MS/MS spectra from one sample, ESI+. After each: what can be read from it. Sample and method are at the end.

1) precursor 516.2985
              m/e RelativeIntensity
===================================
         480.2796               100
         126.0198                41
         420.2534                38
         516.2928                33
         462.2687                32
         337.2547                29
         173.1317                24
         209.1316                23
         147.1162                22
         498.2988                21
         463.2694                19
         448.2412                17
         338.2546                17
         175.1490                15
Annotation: Likely formula C26H45NO7S ([M+H]+, ion C26H46NO7S+). tR 4.1 min.
Peaks:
- 147.1162: C11H15+
- 173.1317: C13H17+
- 175.1490: C13H19+
- 209.1316: C16H17+
- 337.2547: C21H37OS+
- 338.2546: C16H36NO6+
- 462.2687: C26H40NO4S+ loss of 3 H2O
- 463.2694: C23H43O7S+ loss of C3H3N
- 480.2796: C26H42NO5S+ loss of 2 H2O
- 516.2928: C26H46NO7S+ (precursor)
Possible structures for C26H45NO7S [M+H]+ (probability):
- taurohyocholic acid, CC(CCC(=O)NCCS(=O)(=O)O)C1CCC2C3C(O)C(O)C4CC(O)CCC4(C)C3CCC12C: 0.07
- CC(CCC(=O)NCCS(=O)(=O)O)C1CCC2C3(O)CCC4CC(O)CCC4(C)C3CC(O)C12C: 0.07
- none of these: 0.86

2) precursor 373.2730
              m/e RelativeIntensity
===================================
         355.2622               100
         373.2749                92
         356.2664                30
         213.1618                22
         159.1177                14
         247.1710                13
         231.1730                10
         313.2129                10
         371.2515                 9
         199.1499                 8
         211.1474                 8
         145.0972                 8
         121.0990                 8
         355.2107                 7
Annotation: Ion formula C24H37O3+; adduct and structure open. Class: Steroids and steroid derivatives. tR 4.5 min.
Peaks:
- 159.1177: C12H15+
- 211.1474: C16H19+
- 231.1730: C16H23O+
- 355.2622: C24H35O2+ loss of H2O
- 373.2749: C24H37O3+ (precursor)

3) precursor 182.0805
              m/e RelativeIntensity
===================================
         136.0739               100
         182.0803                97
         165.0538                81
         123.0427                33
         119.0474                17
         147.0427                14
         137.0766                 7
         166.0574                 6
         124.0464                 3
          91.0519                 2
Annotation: [M+H]+, C9H11NO3, NC(Cc1ccc(O)cc1)C(=O)O, Tyrosine [level 2]. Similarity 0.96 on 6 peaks. tR 0.3 min.
Peaks:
- 165.0538: C9H9O3+ loss of NH3
- 182.0803: C9H12NO3+ (precursor)

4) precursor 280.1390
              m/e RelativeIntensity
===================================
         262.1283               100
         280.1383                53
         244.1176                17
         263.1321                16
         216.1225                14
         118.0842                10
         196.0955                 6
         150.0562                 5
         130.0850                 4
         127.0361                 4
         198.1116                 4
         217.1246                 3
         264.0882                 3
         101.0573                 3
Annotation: Likely formula C11H21NO7 ([M+H]+, ion C11H22NO7+). tR 0.3 min.
Peaks:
- 130.0850: C6H12NO2+
- 196.0955: C10H14NO3+ loss of CH8O4
- 216.1225: C10H18NO4+ loss of CH2O2 + H2O
- 244.1176: C11H18NO5+ loss of 2 H2O
- 262.1283: C11H20NO6+ loss of H2O
- 280.1383: C11H22NO7+ (precursor)
Possible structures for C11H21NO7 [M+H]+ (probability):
- N-(1-Deoxy-1-fructosyl)valine, CC(C)C(NCC1(O)OC(CO)C(O)C1O)C(=O)O: 0.23
- CC(C)C(NCC(=O)C(O)C(O)C(O)CO)C(=O)O: 0.12
- N-(1-deoxy-fructopyranos-1-yl)-valine betaine, CC(C)C(NCC1(O)OCC(O)C(O)C1O)C(=O)O: 0.09
- CC(C)C(NC(C=O)C(O)C(O)C(O)CO)C(=O)O: 0.07
- none of these: 0.49

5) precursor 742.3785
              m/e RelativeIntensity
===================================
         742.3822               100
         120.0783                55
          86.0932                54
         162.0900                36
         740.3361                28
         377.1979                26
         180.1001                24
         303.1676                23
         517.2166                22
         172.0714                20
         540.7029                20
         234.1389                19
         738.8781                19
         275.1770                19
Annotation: Unknown. tR 3.7 min.

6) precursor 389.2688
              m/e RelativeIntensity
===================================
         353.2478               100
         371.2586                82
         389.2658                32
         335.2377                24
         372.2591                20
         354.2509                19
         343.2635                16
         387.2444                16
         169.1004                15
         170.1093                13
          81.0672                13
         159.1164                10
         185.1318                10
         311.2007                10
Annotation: Ion formula C24H37O4+; adduct and structure open. tR 4.3 min.
Peaks:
- 159.1164: C12H15+
- 169.1004: C13H13+
- 170.1093: C13H14+•
- 185.1318: C14H17+
- 311.2007: C21H27O2+ loss of C3H10O2
- 335.2377: C24H31O+ loss of 3 H2O
- 343.2635: C23H35O2+ loss of CH2O2
- 353.2478: C24H33O2+ loss of 2 H2O
- 371.2586: C24H35O3+ loss of H2O
- 389.2658: C24H37O4+ (precursor)

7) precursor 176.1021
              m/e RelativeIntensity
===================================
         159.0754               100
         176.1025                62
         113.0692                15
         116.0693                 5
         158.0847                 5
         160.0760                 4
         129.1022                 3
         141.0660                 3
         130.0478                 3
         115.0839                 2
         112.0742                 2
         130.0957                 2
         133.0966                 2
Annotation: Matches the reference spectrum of Citrulline. Formula C6H13N3O3, ion [M+H]+, structure NC(=O)NCCCC(N)C(=O)O. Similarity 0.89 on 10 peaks. tR 0.3 min.
Peaks:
- 133.0966: C5H13N2O2+ loss of HNCO
- 141.0660: C6H9N2O2+ loss of H2O + NH3
- 159.0754: C6H11N2O3+ loss of NH3
- 176.1025: C6H14N3O3+ (precursor)

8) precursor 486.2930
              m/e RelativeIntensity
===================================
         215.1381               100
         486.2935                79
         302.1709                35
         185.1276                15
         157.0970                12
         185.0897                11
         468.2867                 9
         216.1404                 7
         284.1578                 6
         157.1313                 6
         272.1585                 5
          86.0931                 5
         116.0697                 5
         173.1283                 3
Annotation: Likely formula C22H39N5O7 ([M+H]+, ion C22H40N5O7+). tR 2.4 min.
Peaks:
- 116.0697: C5H10NO2+
- 157.0970: C7H13N2O2+
- 185.0897: C6H11N5O2+•
- 185.1276: C9H17N2O2+
- 215.1381: C10H19N2O3+
- 272.1585: C12H22N3O4+
- 302.1709: C13H24N3O5+
- 486.2935: C22H40N5O7+ (precursor)
Possible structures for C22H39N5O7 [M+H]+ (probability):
- CC(C)CC(N)C(=O)NC(C)C(=O)NC(CO)C(=O)N1CCCC1C(=O)NC(C(=O)O)C(C)C (in silico): 0.09
- CC(C)CC(NC(=O)C(C)N)C(=O)NC(CO)C(=O)N1CCCC1C(=O)NC(C(=O)O)C(C)C (in silico): 0.03
- none of these: 0.88

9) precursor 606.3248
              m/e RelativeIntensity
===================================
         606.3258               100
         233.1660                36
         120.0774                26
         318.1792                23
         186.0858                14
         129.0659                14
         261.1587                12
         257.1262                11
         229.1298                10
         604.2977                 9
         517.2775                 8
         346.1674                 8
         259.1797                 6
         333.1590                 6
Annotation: Likely formula C28H43N7O8 ([M+H]+, ion C28H44N7O8+). tR 2.5 min.
Peaks:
- 120.0774: C3H10N3O2+
- 129.0659: C5H9N2O2+
- 229.1298: C9H17N4O3+
- 233.1660: C14H21N2O+
- 259.1797: C16H23N2O+
- 261.1587: C15H21N2O2+
- 333.1590: C21H21N2O2+
- 346.1674: C8H24N7O8+
- 517.2775: C25H37N6O6+ loss of C3H7NO2
- 606.3258: C28H44N7O8+ (precursor)

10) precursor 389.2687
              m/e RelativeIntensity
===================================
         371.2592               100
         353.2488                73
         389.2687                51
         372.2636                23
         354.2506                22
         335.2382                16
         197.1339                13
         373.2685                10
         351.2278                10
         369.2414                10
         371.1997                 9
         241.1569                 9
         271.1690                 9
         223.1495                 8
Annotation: Ion formula C24H37O4+; adduct and structure open. tR 4.3 min.
Peaks:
- 241.1569: C17H21O+
- 271.1690: C18H23O2+
- 335.2382: C24H31O+ loss of 3 H2O
- 353.2488: C24H33O2+ loss of 2 H2O
- 371.2592: C24H35O3+ loss of H2O
- 389.2687: C24H37O4+ (precursor)
Possible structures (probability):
- 3beta-Hydroxy-11-oxo-5beta-chol-8-en-24-oic Acid, CC(CCC(=O)O)C1CCC2C3=C(C(=O)CC21C)C1(C)CCC(O)CC1CC3 as [M+H]+: 0.04
- 3,12-Diketocholanic acid, CC(CCC(=O)O)C1CCC2C3CCC4CC(=O)CCC4(C)C3CC(=O)C12C as [M+H]+: 0.04
- 3beta,7alpha,12alpha-Trihydroxychol-5-en-24-oic Acid, CC(CCC(=O)O)C1CCC2C3C(O)C=C4CC(O)CCC4(C)C3CC(O)C12C as [M+H-H2O]+: 0.03
- none of these: 0.89

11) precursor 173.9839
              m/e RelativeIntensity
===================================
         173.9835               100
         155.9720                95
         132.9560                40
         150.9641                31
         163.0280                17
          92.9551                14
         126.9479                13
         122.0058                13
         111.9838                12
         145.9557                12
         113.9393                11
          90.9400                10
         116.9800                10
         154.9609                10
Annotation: Not annotated. tR 1.3 min.

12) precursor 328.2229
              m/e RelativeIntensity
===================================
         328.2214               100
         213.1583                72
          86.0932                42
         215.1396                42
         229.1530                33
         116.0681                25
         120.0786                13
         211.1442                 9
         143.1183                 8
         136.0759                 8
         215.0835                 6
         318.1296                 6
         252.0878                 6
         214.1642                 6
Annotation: Likely formula C16H29N3O4 ([M+H]+, ion C16H30N3O4+). tR 2.4 min.
Peaks:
- 136.0759: C8H10NO+
- 143.1183: C7H15N2O+
- 211.1442: C11H19N2O2+
- 213.1583: C11H21N2O2+
- 215.1396: C10H19N2O3+
- 229.1530: C11H21N2O3+ loss of C5H9NO
Possible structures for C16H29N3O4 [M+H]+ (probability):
- Leu-Val-Pro, CC(C)CC(N)C(=O)NC(C(=O)N1CCCC1C(=O)O)C(C)C: 0.06
- Ile-Val-Pro, CCC(C)C(N)C(=O)NC(C(=O)N1CCCC1C(=O)O)C(C)C: 0.04
- Val-Leu-Pro, CC(C)CC(NC(=O)C(N)C(C)C)C(=O)N1CCCC1C(=O)O: 0.03
- none of these: 0.87

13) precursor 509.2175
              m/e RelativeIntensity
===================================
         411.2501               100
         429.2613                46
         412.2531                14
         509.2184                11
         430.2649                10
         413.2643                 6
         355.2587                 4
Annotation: Likely formula C24H38O8S ([M+Na]+, ion C24H38NaO8S+). tR 4.7 min.
Peaks:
- 411.2501: C24H36NaO4+ loss of H2O4S
- 413.2643: C24H38NaO4+ loss of O4S
- 429.2613: C24H38NaO5+ loss of SO3
- 509.2184: C24H38NaO8S+ (precursor)
Possible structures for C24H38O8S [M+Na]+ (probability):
- CC(CCC(=O)O)C1CCC2C3C(O)CC4CC(OS(=O)(=O)O)CCC4(C)C3CC(=O)C12C (in silico): 0.13
- CC(CCC(=O)O)C1CCC2C3C(OS(=O)(=O)O)CC4CC(=O)CCC4(C)C3CC(O)C12C: 0.13
- CC(CCC(=O)O)C1CCC2C3C(=O)CC4CC(O)CCC4(C)C3CC(OS(=O)(=O)O)C12C (in silico): 0.03
- none of these: 0.71

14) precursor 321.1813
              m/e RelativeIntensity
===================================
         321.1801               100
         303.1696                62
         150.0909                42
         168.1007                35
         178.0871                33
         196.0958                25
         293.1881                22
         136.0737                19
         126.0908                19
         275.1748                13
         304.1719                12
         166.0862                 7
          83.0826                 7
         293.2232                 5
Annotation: Likely formula C17H24N2O4 ([M+H]+, ion C17H25N2O4+). tR 3.9 min.
Peaks:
- 126.0908: C7H12NO+
- 150.0909: C9H12NO+
- 166.0862: C9H12NO2+
- 168.1007: C9H14NO2+
- 178.0871: C10H12NO2+
- 196.0958: C10H14NO3+
- 275.1748: C16H23N2O2+ loss of CH2O2
- 303.1696: C17H23N2O3+ loss of H2O
- 321.1801: C17H25N2O4+ (precursor)

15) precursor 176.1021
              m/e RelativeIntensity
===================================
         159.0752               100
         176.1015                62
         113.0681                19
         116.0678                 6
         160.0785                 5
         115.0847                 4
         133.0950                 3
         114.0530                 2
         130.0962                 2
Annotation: C6H13N3O3, seen as [M+H]+. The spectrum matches Citrulline, NC(=O)NCCCC(N)C(=O)O (MSI level 2). A positional isomer or stereoisomer could give the same spectrum. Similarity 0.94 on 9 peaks. tR 0.3 min.
Peaks:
- 130.0962: C5H12N3O+ loss of CH2O2
- 159.0752: C6H11N2O3+ loss of NH3
- 176.1015: C6H14N3O3+ (precursor)

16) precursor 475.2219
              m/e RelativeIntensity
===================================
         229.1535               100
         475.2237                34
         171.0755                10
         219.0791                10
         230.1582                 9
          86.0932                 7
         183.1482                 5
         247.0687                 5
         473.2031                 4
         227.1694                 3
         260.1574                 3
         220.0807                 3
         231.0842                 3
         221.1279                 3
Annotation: Likely formula C20H34N4O7S ([M+H]+, ion C20H35N4O7S+). tR 2.9 min.
Peaks:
- 171.0755: C7H11N2O3+
- 183.1482: C10H19N2O+
- 229.1535: C11H21N2O3+
- 475.2237: C20H35N4O7S+ (precursor)
Possible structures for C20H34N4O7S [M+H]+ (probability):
- CCC(C)C(NC(=O)C1CCCN1C(=O)C(CCSC)NC(=O)C(N)CC(=O)O)C(=O)O (in silico): 0.12
- CSCCC(NC(=O)C(N)CC(=O)O)C(=O)N1CCCC1C(=O)NC(CC(C)C)C(=O)O (in silico): 0.04
- none of these: 0.84

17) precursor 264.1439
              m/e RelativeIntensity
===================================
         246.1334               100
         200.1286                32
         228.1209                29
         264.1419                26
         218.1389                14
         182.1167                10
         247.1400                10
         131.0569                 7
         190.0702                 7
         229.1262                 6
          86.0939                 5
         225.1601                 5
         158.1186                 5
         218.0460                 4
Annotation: Likely formula C11H21NO6 ([M+H]+, ion C11H22NO6+). tR 0.8 min.
Peaks:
- 182.1167: C10H16NO2+ loss of CH6O4
- 190.0702: C7H12NO5+ loss of C4H10O
- 200.1286: C10H18NO3+ loss of CH2O2 + H2O
- 218.1389: C10H20NO4+ loss of CH2O2
- 246.1334: C11H20NO5+ loss of H2O
- 264.1419: C11H22NO6+ (precursor)
Possible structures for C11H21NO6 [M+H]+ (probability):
- CC(C)CC(NCC(=O)C(O)C(O)CO)C(=O)O: 0.19
- CC(C)CC(NCC1(O)OCC(O)C1O)C(=O)O (in silico): 0.11
- CCC(C)C(NCC(=O)C(O)C(O)CO)C(=O)O: 0.04
- none of these: 0.66

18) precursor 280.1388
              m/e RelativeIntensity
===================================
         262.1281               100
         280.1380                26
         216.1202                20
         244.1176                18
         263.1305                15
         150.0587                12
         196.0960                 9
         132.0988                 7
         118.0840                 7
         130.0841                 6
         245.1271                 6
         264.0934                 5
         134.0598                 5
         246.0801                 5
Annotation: Likely formula C11H21NO7 ([M+H]+, ion C11H22NO7+). tR 0.4 min.
Peaks:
- 134.0598: C8H8NO+
- 196.0960: C10H14NO3+ loss of CH8O4
- 244.1176: C11H18NO5+ loss of 2 H2O
- 262.1281: C11H20NO6+ loss of H2O
- 280.1380: C11H22NO7+ (precursor)
Possible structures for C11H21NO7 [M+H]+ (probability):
- N-(1-Deoxy-1-fructosyl)valine, CC(C)C(NCC1(O)OC(CO)C(O)C1O)C(=O)O: 0.22
- CC(C)C(NCC(=O)C(O)C(O)C(O)CO)C(=O)O: 0.12
- N-(1-deoxy-fructopyranos-1-yl)-valine betaine, CC(C)C(NCC1(O)OCC(O)C(O)C1O)C(=O)O: 0.09
- CC(C)C(NC(C=O)C(O)C(O)C(O)CO)C(=O)O: 0.07
- none of these: 0.50

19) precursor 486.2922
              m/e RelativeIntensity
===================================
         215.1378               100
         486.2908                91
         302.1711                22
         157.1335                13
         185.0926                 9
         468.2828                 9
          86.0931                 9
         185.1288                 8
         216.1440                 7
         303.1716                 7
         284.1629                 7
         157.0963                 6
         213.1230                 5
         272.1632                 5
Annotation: Likely formula C22H39N5O7 ([M+H]+, ion C22H40N5O7+). tR 2.4 min.
Peaks:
- 157.0963: C7H13N2O2+
- 157.1335: C8H17N2O+
- 185.0926: C8H13N2O3+
- 185.1288: C9H17N2O2+
- 213.1230: C10H17N2O3+
- 215.1378: C10H19N2O3+
- 302.1711: C13H24N3O5+
- 468.2828: C22H38N5O6+ loss of H2O
- 486.2908: C22H40N5O7+ (precursor)
Possible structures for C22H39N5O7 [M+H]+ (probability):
- CC(C)CC(N)C(=O)NC(C)C(=O)NC(CO)C(=O)N1CCCC1C(=O)NC(C(=O)O)C(C)C (in silico): 0.09
- CC(C)CC(NC(=O)C(C)N)C(=O)NC(CO)C(=O)N1CCCC1C(=O)NC(C(=O)O)C(C)C (in silico): 0.03
- none of these: 0.88

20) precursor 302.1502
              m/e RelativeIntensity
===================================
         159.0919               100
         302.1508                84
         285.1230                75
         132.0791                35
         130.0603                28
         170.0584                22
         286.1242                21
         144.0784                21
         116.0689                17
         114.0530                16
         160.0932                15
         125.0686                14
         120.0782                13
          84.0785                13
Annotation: trp-pro, NC(Cc1c[nH]c2ccccc12)C(=O)N1CCCC1C(=O)O or a close isomer (C16H19N3O3, [M+H]+). tR 2.5 min.
Peaks:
- 130.0603: C4H8N3O2+
- 159.0919: C10H11N2+
- 285.1230: C16H17N2O3+ loss of NH3
- 302.1508: C16H20N3O3+ (precursor)
Possible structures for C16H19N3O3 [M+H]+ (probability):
- trp-pro, NC(Cc1c[nH]c2ccccc12)C(=O)N1CCCC1C(=O)O: 0.93
- none of these: 0.07

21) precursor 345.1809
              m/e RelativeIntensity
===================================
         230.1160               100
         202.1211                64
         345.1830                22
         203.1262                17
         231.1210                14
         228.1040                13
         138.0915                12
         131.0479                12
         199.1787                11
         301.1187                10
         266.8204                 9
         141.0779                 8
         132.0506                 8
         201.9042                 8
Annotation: Likely formula C19H24N2O4 ([M+H]+, ion C19H25N2O4+). tR 4.0 min.
Peaks:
- 131.0479: C9H7O+
- 138.0915: C8H12NO+
- 202.1211: C13H16NO+
- 230.1160: C14H16NO2+
- 301.1187: C16H17N2O4+ loss of C3H8
- 345.1830: C19H25N2O4+ (precursor)

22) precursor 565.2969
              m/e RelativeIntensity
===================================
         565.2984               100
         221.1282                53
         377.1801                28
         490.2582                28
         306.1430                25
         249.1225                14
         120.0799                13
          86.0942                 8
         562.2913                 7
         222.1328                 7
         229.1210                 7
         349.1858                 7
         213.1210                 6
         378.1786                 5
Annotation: Likely formula C26H40N6O8 ([M+H]+, ion C26H41N6O8+). tR 2.7 min.
Peaks:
- 120.0799: C8H10N+
- 213.1210: C8H15N5O2+•
- 221.1282: C12H17N2O2+
- 249.1225: C13H17N2O3+
- 378.1786: C17H24N5O5+

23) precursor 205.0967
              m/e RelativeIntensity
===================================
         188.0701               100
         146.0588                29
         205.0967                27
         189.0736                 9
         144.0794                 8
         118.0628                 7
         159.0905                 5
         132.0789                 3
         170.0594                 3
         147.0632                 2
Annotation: [M+H]+, C11H12N2O2, NC(Cc1c[nH]c2ccccc12)C(=O)O, Tryptophan [level 2] Ambiguous: O=C(O)CNCc1c[nH]c2ccccc12 fits too. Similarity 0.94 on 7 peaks. tR 1.8 min.
Peaks:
- 146.0588: C9H8NO+ loss of C2H5NO
- 159.0905: C10H11N2+ loss of CH2O2
- 170.0594: C11H8NO+ loss of H2O + NH3
- 188.0701: C11H10NO2+ loss of NH3
- 205.0967: C11H13N2O2+ (precursor)

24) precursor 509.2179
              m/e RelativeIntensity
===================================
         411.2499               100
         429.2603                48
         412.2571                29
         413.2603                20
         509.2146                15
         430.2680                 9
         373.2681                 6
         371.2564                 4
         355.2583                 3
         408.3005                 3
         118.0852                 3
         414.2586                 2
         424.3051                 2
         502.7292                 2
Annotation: Likely formula C24H38O8S ([M+Na]+, ion C24H38NaO8S+). Class: Steroids and steroid derivatives. tR 4.7 min.
Peaks:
- 411.2499: C24H36NaO4+ loss of H2O4S
- 412.2571: C24H37NaO4+•
- 429.2603: C24H38NaO5+ loss of SO3
- 509.2146: C24H38NaO8S+ (precursor)
Possible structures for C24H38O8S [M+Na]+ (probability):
- CC(CCC(=O)O)C1CCC2C3C(O)CC4CC(OS(=O)(=O)O)CCC4(C)C3CC(=O)C12C (in silico): 0.13
- CC(CCC(=O)O)C1CCC2C3C(OS(=O)(=O)O)CC4CC(=O)CCC4(C)C3CC(O)C12C: 0.13
- CC(CCC(=O)O)C1CCC2C3C(=O)CC4CC(O)CCC4(C)C3CC(OS(=O)(=O)O)C12C (in silico): 0.03
- none of these: 0.71

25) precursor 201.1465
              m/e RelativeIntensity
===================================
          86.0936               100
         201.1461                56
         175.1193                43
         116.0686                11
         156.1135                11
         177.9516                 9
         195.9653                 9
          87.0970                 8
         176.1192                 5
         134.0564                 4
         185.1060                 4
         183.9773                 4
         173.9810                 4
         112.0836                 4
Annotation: Unassigned. tR 1.7 min.

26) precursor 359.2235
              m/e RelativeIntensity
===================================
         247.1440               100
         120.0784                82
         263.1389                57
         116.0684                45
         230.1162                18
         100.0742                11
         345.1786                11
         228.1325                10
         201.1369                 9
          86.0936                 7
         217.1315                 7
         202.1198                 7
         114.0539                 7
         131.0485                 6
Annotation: Not annotated. tR 2.6 min.

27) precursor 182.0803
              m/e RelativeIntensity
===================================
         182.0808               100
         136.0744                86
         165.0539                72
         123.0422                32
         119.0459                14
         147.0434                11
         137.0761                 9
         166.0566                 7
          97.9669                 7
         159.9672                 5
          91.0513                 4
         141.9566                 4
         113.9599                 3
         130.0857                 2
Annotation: C9H11NO3, seen as [M+H]+. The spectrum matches Tyrosine, C(N)(Cc1ccc(O)cc1)C(=O)O (MSI level 2). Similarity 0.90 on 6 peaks. tR 0.4 min.
Peaks:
- 136.0744: C8H10NO+ loss of CH2O2
- 147.0434: C9H7O2+ loss of H2O + NH3
- 165.0539: C9H9O3+ loss of NH3
- 182.0808: C9H12NO3+ (precursor)

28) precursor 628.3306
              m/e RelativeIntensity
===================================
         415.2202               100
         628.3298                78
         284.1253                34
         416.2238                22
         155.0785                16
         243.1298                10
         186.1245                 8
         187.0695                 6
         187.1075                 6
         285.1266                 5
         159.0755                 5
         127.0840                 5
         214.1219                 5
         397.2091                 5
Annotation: Likely formula C27H45N7O10 ([M+H]+, ion C27H46N7O10+). tR 2.5 min.
Peaks:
- 159.0755: C6H11N2O3+
- 187.1075: C8H15N2O3+
- 214.1219: C14H16NO+
- 243.1298: C6H19N4O6+
- 628.3298: C27H46N7O10+ (precursor)
Possible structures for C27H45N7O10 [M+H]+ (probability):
- CCC(C)C(NC(=O)C(CCC(=O)O)NC(=O)CNC(=O)C1CCCN1C(=O)C(NC(=O)C(N)CC(N)=O)C(C)C)C(=O)O (in silico): 0.08
- CC(C)CC(NC(=O)C(CCC(=O)O)NC(=O)CNC(=O)C1CCCN1C(=O)C(NC(=O)C(N)CC(N)=O)C(C)C)C(=O)O (in silico): 0.03
- none of these: 0.89

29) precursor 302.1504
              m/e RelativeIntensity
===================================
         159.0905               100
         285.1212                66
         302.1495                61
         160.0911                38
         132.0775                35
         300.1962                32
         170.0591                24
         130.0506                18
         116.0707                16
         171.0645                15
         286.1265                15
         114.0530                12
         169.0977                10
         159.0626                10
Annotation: trp-pro, NC(Cc1c[nH]c2ccccc12)C(=O)N1CCCC1C(=O)O or a close isomer (C16H19N3O3, [M+H]+). tR 2.5 min.
Peaks:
- 116.0707: C5H10NO2+
- 130.0506: C5H8NO3+
- 132.0775: C4H10N3O2+
- 159.0905: C10H11N2+
- 169.0977: C8H13N2O2+
- 170.0591: C11H8NO+
- 171.0645: C6H9N3O3+•
- 285.1212: C16H17N2O3+ loss of NH3
- 302.1495: C16H20N3O3+ (precursor)
Possible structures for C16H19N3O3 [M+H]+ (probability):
- trp-pro, NC(Cc1c[nH]c2ccccc12)C(=O)N1CCCC1C(=O)O: 0.93
- none of these: 0.07

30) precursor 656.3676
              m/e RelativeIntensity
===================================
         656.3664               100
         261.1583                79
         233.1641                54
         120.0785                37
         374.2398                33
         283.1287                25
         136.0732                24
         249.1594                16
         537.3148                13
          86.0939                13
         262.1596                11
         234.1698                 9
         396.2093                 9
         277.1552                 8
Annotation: Likely formula C34H49N5O8 ([M+H]+, ion C34H50N5O8+). tR 3.6 min.
Peaks:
- 233.1641: C14H21N2O+
- 249.1594: C14H21N2O2+
- 277.1552: C15H21N2O3+
- 283.1287: C13H19N2O5+
- 374.2398: C16H32N5O5+
- 396.2093: C14H30N5O8+
- 537.3148: C28H45N2O8+
- 656.3664: C34H50N5O8+ (precursor)
Possible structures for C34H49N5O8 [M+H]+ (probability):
- CC(C)CC(NC(=O)C(N)Cc1ccccc1)C(=O)NC(CC(C)C)C(=O)NC(Cc1ccc(O)cc1)C(=O)NC(C(=O)O)C(C)O (in silico): 0.11
- none of these: 0.89

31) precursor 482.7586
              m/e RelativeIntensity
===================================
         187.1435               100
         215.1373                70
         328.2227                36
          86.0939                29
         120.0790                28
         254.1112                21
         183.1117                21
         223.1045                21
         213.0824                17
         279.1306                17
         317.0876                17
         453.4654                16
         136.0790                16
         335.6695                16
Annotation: No confident match or formula. tR 2.8 min.

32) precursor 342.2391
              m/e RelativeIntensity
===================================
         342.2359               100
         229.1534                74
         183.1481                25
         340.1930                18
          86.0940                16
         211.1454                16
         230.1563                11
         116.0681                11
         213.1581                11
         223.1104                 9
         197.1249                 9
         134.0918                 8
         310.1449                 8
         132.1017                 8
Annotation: Likely formula C17H31N3O4 ([M+H]+, ion C17H32N3O4+). tR 2.8 min.
Peaks:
- 132.1017: C6H14NO2+
- 134.0918: C4H12N3O2+
- 183.1481: C10H19N2O+
- 211.1454: C11H19N2O2+
- 213.1581: C11H21N2O2+
- 229.1534: C11H21N2O3+
- 342.2359: C17H32N3O4+ (precursor)
Possible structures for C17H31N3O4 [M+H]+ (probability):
- diprotin A, CCC(C)C(N)C(=O)N1CCCC1C(=O)NC(C(=O)O)C(C)CC: 0.30
- Leu-Pro-Ile, CCC(C)C(NC(=O)C1CCCN1C(=O)C(N)CC(C)C)C(=O)O: 0.05
- Ile-Pro-Leu, CCC(C)C(N)C(=O)N1CCCC1C(=O)NC(CC(C)C)C(=O)O: 0.05
- CCC(C)C(N)C(=O)N1CCCC1C(=O)NC(C(=O)OC)C(C)C (in silico): 0.03
- none of these: 0.57

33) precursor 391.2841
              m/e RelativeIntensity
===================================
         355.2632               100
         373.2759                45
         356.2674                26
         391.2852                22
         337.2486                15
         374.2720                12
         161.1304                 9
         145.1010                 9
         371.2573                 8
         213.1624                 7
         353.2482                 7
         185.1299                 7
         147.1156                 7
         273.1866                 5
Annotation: Ion formula C24H39O4+; adduct and structure open. tR 4.8 min.
Peaks:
- 145.1010: C11H13+
- 147.1156: C11H15+
- 213.1624: C16H21+
- 355.2632: C24H35O2+ loss of 2 H2O
- 373.2759: C24H37O3+ loss of H2O
- 391.2852: C24H39O4+ (precursor)

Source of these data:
Source: Mus musculus
Mass spectrometer: maXis
Preparation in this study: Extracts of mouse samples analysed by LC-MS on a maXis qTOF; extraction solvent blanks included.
Genotype: Iga knockout
Model: MUP-uPA
Project: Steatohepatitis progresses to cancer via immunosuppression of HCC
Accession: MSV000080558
